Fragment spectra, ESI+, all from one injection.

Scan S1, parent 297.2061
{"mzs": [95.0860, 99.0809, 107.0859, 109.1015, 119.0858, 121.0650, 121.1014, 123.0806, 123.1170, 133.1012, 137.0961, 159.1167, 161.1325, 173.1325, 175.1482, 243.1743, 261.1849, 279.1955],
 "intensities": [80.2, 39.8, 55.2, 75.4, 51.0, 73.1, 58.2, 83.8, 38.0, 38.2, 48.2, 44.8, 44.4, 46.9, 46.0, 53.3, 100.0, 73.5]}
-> The ion is C17H29O4+. Elutes at 8.3 min.
Annotated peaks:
  95.0860 C7H11+
  99.0809 C6H11O+
  107.0859 C8H11+
  109.1015 C8H13+
  119.0858 C9H11+
  121.0650 C8H9O+
  123.1170 C9H15+
  133.1012 C10H13+
  137.0961 C9H13O+
  159.1167 C12H15+
  161.1325 C12H17+
  175.1482 C13H19+
  243.1743 C17H23O+ (3 H2O lost)
  261.1849 C17H25O2+ (2 H2O lost)
  279.1955 C17H27O3+ (H2O lost)

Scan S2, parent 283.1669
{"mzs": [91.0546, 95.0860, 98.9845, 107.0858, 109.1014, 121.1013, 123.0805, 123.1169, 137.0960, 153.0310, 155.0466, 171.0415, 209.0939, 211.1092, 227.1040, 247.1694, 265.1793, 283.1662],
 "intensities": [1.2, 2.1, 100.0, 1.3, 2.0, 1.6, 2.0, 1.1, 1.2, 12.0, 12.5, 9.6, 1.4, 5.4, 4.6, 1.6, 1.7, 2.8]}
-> The ion is C17H24NaO2+. This ion alone may not settle the call. Elutes at 8.4 min.
Annotated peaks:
  153.0310 C9H6NaO+
  155.0466 C9H8NaO+
  171.0415 C9H8NaO2+
  211.1092 C13H16NaO+ (C4H8O lost)
  227.1040 C13H16NaO2+ (C4H8 lost)
  283.1662 C17H24NaO2+ precursor

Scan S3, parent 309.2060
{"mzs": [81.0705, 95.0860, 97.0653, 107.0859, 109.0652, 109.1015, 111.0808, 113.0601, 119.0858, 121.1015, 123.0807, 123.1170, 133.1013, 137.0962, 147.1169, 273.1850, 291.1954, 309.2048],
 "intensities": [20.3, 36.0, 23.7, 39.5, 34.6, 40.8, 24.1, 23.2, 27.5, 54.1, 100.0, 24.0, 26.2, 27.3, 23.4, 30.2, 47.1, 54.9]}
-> Unknown. Elutes at 8.3 min.

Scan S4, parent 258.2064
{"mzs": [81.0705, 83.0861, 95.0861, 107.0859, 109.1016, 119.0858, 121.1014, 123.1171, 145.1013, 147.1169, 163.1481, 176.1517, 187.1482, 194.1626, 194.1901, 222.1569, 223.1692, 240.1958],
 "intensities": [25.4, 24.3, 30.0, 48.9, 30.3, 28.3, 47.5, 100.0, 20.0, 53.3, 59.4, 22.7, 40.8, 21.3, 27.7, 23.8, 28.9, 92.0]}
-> The ion is C14H28NO3+. Elutes at 8.1 min.
Annotated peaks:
  81.0705 C6H9+
  83.0861 C6H11+
  95.0861 C7H11+
  107.0859 C8H11+
  109.1016 C8H13+
  119.0858 C9H11+
  123.1171 C9H15+
  145.1013 C11H13+
  147.1169 C11H15+
  163.1481 C12H19+ (C2H9NO3 lost)
  187.1482 C14H19+ (H9NO3 lost)
  194.1901 C13H24N+ (CH2O2 + H2O lost)
  223.1692 C14H23O2+ (H2O + NH3 lost)
  240.1958 C14H26NO2+ (H2O lost)

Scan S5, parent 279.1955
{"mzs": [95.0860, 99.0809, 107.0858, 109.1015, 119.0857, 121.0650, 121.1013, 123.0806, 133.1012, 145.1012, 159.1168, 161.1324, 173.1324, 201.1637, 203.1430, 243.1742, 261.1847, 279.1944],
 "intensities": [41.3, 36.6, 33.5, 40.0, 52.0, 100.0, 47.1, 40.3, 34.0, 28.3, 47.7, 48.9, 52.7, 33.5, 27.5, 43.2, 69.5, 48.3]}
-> The ion is C17H27O3+. Elutes at 8.3 min.
Annotated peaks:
  95.0860 C7H11+
  99.0809 C6H11O+
  107.0858 C8H11+
  109.1015 C8H13+
  119.0857 C9H11+
  121.0650 C8H9O+
  133.1012 C10H13+
  145.1012 C11H13+
  159.1168 C12H15+
  161.1324 C12H17+
  173.1324 C13H17+
  201.1637 C15H21+ (C2H6O3 lost)
  203.1430 C14H19O+ (C3H8O2 lost)
  243.1742 C17H23O+ (2 H2O lost)
  279.1944 C17H27O3+ precursor

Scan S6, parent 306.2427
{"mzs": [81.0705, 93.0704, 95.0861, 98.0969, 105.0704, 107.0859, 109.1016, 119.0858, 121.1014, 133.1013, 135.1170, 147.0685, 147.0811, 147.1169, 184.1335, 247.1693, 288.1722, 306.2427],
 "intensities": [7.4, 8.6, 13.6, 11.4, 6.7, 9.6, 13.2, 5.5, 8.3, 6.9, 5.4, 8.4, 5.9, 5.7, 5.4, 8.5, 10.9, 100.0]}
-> The ion is C19H32NO2+. Elutes at 8.2 min.
Annotated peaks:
  81.0705 C6H9+
  93.0704 C7H9+
  95.0861 C7H11+
  98.0969 C6H12N+
  105.0704 C8H9+
  107.0859 C8H11+
  109.1016 C8H13+
  119.0858 C9H11+
  133.1013 C10H13+
  135.1170 C10H15+
  147.0685 C9H9NO+•
  147.0811 C10H11O+
  147.1169 C11H15+
  184.1335 C10H18NO2+
  247.1693 C16H23O2+ (C3H9N lost)
  306.2427 C19H32NO2+ precursor

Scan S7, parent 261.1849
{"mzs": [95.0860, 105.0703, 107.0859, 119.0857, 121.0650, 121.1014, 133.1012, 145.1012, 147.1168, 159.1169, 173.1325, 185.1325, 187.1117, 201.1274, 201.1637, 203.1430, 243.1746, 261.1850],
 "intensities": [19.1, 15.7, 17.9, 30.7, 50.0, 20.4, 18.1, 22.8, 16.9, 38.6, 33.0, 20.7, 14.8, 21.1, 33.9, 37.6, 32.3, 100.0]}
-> The ion is C17H25O2+. Co-elutes with S1, which gives this ion as a fragment: possibly formed in the source. Elutes at 8.2 min.
Annotated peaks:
  95.0860 C7H11+
  105.0703 C8H9+
  107.0859 C8H11+
  119.0857 C9H11+
  121.0650 C8H9O+
  133.1012 C10H13+
  145.1012 C11H13+
  147.1168 C11H15+
  159.1169 C12H15+
  173.1325 C13H17+ (C4H8O2 lost)
  185.1325 C14H17+ (C3H8O2 lost)
  187.1117 C13H15O+ (C4H10O lost)
  201.1274 C14H17O+ (C3H8O lost)
  201.1637 C15H21+ (C2H4O2 lost)
  203.1430 C14H19O+ (C3H6O lost)
  243.1746 C17H23O+ (H2O lost)
  261.1850 C17H25O2+ precursor

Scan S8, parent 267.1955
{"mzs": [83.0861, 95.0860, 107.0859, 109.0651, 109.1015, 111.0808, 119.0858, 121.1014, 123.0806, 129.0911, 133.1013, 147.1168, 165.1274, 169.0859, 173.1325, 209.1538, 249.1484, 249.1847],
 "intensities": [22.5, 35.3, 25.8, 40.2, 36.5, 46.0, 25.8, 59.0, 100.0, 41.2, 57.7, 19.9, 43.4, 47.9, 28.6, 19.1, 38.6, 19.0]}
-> The ion is C16H27O3+. Elutes at 8.3 min.
Annotated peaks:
  83.0861 C6H11+
  95.0860 C7H11+
  107.0859 C8H11+
  109.0651 C7H9O+
  109.1015 C8H13+
  111.0808 C7H11O+
  119.0858 C9H11+
  129.0911 C7H13O2+
  133.1013 C10H13+
  147.1168 C11H15+
  165.1274 C11H17O+
  169.0859 C9H13O3+ (C7H14 lost)
  173.1325 C13H17+ (C3H10O3 lost)
  209.1538 C13H21O2+ (C3H6O lost)

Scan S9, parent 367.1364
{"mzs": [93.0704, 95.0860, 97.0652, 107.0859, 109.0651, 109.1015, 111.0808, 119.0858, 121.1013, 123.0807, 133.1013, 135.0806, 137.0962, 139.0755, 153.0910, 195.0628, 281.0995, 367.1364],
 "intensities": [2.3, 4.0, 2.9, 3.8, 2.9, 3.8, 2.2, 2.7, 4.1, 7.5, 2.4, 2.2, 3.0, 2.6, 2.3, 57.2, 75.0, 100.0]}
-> The ion is C16H24NaO8+. Elutes at 8.1 min.
Annotated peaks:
  95.0860 C7H11+
  107.0859 C8H11+
  109.1015 C8H13+
  195.0628 C8H12NaO4+
  281.0995 C12H18NaO6+ (C4H6O2 lost)
  367.1364 C16H24NaO8+ precursor

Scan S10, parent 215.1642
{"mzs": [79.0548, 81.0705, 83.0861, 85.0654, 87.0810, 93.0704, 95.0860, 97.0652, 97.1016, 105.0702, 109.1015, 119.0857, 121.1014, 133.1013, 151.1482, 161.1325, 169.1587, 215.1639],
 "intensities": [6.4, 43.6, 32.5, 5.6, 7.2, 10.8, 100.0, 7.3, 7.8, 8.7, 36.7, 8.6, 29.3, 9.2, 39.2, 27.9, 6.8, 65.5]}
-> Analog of 3-Hydroxydecanoic acid (CCCCCCCC(O)CC(=O)O); mass difference +26.0157, +C2H2. Likely C12H22O3, observed as [M+H]+. Suggests C2H2 more (two carbons and a double bond). The scaffold is a hypothesis. Elutes at 8.3 min.
Annotated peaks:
  79.0548 C6H7+
  81.0705 C6H9+
  83.0861 C6H11+
  85.0654 C5H9O+
  87.0810 C5H11O+
  93.0704 C7H9+
  95.0860 C7H11+
  97.0652 C6H9O+
  97.1016 C7H13+
  105.0702 C8H9+
  109.1015 C8H13+
  119.0857 C9H11+ (C3H12O3 lost)
  133.1013 C10H13+ (C2H10O3 lost)
  161.1325 C12H17+ (3 H2O lost)
  215.1639 C12H23O3+ precursor

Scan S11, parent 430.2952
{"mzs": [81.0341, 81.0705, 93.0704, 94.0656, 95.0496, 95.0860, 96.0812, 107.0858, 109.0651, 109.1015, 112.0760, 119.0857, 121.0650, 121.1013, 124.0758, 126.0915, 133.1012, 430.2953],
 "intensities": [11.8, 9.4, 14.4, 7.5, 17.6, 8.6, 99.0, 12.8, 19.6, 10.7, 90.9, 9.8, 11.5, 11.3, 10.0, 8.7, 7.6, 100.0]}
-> The ion is C26H40NO4+. Elutes at 8.3 min.
Annotated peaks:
  81.0341 C5H5O+
  81.0705 C6H9+
  93.0704 C7H9+
  94.0656 C6H8N+
  95.0496 C6H7O+
  95.0860 C7H11+
  96.0812 C6H10N+
  107.0858 C8H11+
  109.0651 C7H9O+
  109.1015 C8H13+
  112.0760 C6H10NO+
  119.0857 C9H11+
  121.0650 C8H9O+
  124.0758 C7H10NO+
  126.0915 C7H12NO+
  133.1012 C10H13+
  430.2953 C26H40NO4+ precursor

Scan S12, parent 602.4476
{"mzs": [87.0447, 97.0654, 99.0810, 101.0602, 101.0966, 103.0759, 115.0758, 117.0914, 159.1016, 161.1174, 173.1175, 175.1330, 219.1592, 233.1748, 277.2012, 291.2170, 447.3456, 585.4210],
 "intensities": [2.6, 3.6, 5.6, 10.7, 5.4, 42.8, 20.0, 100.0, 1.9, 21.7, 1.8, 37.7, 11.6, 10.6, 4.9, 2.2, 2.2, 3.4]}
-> C29H64NO11+; most likely C29H60O11 as [M+NH4]+. No structure assigned. Elutes at 8.3 min.
Annotated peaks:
  99.0810 C6H11O+
  101.0602 C5H9O2+
  101.0966 C6H13O+
  103.0759 C5H11O2+
  115.0758 C6H11O2+
  117.0914 C6H13O2+
  161.1174 C8H17O3+
  175.1330 C9H19O3+
  219.1592 C11H23O4+
  233.1748 C12H25O4+
  277.2012 C14H29O5+

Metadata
Species named by the depositors: Bacillariophyta
MS platform: Q Exactive
Preparation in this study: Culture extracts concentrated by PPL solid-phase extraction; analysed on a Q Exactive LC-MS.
Run details: extract: PPL solid-phase extraction
Study: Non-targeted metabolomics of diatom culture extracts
